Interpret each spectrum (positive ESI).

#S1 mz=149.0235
93.034 (I=3) [C6H5O+ (loss of C2O2)]  111.044 (I=1)
121.029 (I=21) [C7H5O2+ (loss of CO)]  121.039 (I=4)
149.024 (I=100) [precursor]
Annotation: Ion formula C8H5O3+; adduct and structure open. (p = 1.00). Retention time: 433 s. Energy setting: 30.

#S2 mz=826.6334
71.086 (I=5) [C5H11+]  79.054 (I=4) [C6H7+]
81.070 (I=8) [C6H9+]  85.101 (I=4) [C6H13+]
93.070 (I=6) [C7H9+]  95.086 (I=9) [C7H11+]
107.086 (I=3)  109.101 (I=5) [C8H13+]
121.101 (I=5) [C9H13+]  685.614 (I=100) [C45H81O4+]
Annotation: PE 42:3, C47H88NO8P, [M+H]+; phosphatidylethanolamine by its class-specific fragments. Sum composition; the individual chains are not resolved. Retention time: 434 s. Energy setting: 30.

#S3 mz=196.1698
81.070 (I=1) [C6H9+]  84.044 (I=1) [C4H6NO+]
95.085 (I=1) [C7H11+]  196.170 (I=100) [precursor]
Annotation: Ion formula C12H22NO+; adduct and structure open. (p = 1.00). Retention time: 434 s. Energy setting: 30.

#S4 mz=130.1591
74.097 (I=11) [C4H12N+ (loss of C4H8)]  88.112 (I=51) [C5H14N+ (loss of C3H6)]
130.159 (I=100) [precursor]
Annotation: Ion formula C8H20N+; adduct and structure open. Likely class: Organonitrogen compounds. (p = 1.00). Retention time: 434 s. Energy setting: 30.

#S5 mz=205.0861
149.023 (I=100) [C8H5O3+ (loss of C4H8)]
Annotation: Ion formula C12H13O3+; adduct and structure open. (p = 0.95). Retention time: 435 s. Energy setting: 30.

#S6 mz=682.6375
81.070 (I=8) [C6H9+]  95.086 (I=8) [C7H11+]
245.227 (I=7) [C18H29+]  262.253 (I=43) [C18H32N+]
263.237 (I=9) [C18H31O+]  280.264 (I=39) [C18H34NO+]
298.274 (I=16) [C18H36NO2+]  646.614 (I=18) [C42H80NO3+ (loss of 2 H2O)]
664.624 (I=100) [C42H82NO4+ (loss of H2O)]  682.635 (I=16) [precursor]
Annotation: Likely formula C42H83NO5 ([M+H]+, ion C42H84NO5+). (p = 0.99). Retention time: 435 s. Energy setting: 30.

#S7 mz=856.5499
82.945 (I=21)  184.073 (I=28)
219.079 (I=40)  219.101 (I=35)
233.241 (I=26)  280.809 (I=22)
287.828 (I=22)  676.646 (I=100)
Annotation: No annotation. Retention time: 436 s. Energy setting: 30.

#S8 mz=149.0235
93.034 (I=1) [C6H5O+ (loss of C2O2)]  111.044 (I=1)
121.029 (I=25) [C7H5O2+ (loss of CO)]  121.039 (I=5)
149.023 (I=100) [precursor]
Annotation: Ion formula C8H5O3+; adduct and structure open. (p = 1.00). Retention time: 436 s. Energy setting: 30.

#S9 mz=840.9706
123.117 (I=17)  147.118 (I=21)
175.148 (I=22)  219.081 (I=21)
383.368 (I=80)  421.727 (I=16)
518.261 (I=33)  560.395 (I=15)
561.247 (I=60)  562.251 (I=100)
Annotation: Unassigned. Retention time: 436 s. Energy setting: 30.

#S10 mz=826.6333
71.086 (I=5) [C5H11+]  79.054 (I=5) [C6H7+]
81.070 (I=8) [C6H9+]  85.101 (I=4) [C6H13+]
93.070 (I=6) [C7H9+]  95.086 (I=8) [C7H11+]
107.086 (I=3)  109.101 (I=4) [C8H13+]
121.101 (I=4) [C9H13+]  685.614 (I=100) [C45H81O4+]
Annotation: phosphatidylethanolamine; PE 42:3; C47H88NO8P; [M+H]+. Retention time: 436 s. Energy setting: 30.

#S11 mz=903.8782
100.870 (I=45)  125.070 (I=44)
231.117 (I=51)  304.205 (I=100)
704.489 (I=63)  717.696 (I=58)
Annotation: No annotation. Retention time: 436 s. Energy setting: 30.

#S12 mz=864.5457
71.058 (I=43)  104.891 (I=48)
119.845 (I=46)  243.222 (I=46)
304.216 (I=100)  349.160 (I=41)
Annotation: Unknown. Retention time: 436 s. Energy setting: 30.

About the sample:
Organism or sample type: Arabidopsis thaliana
Instrument: Thermo Q Exactive HF hybrid Orbitrap
This injection: method: lipidomics, CSH C18, positive mode; material: plant tissue
Title: Arabidopsis Nit1 knockout metabolomics
